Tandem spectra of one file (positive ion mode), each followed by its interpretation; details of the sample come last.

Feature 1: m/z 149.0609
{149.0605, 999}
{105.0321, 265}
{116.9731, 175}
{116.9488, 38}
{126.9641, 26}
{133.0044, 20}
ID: No annotation. Observed at 6.6 min.

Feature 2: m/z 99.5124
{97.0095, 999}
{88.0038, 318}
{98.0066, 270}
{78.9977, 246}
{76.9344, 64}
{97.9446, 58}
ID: Unassigned. Observed at 7.0 min.

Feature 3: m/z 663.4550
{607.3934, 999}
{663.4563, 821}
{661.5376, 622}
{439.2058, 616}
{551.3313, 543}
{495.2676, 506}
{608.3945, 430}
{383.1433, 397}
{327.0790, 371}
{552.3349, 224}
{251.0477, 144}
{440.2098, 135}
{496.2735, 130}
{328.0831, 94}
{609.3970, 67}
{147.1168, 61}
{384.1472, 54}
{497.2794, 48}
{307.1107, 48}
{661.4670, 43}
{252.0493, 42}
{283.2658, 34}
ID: Main product ions: 607.3934 C38H56O4P+, 439.2058 C26H32O4P+. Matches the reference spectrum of Tris(2,4-di-tert-butylphenyl)phosphate. Formula C42H63O4P, ion [M+H]+, structure CC(C)(C)c1ccc(OP(=O)(Oc2ccc(C(C)(C)C)cc2C(C)(C)C)Oc2ccc(C(C)(C)C)cc2C(C)(C)C)c(C(C)(C)C)c1. Observed at 9.0 min.

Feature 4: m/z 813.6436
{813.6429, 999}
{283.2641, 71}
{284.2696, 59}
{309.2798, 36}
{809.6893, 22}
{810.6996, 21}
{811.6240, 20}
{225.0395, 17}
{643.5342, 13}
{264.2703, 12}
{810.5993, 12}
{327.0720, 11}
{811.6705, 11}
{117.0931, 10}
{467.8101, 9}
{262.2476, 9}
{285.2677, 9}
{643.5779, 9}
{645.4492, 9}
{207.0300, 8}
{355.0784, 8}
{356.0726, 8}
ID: No confident match or formula. Observed at 9.0 min.

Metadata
Species: Homo sapiens
MS platform: maXis
Clinical group: rotavirus vaccine non-responder
Material: stool
Recent antibiotic use: <1 month
Extract: ethanol extraction
Study: CMI - UVA Fecal Metabolomics 10.11.2018
MassIVE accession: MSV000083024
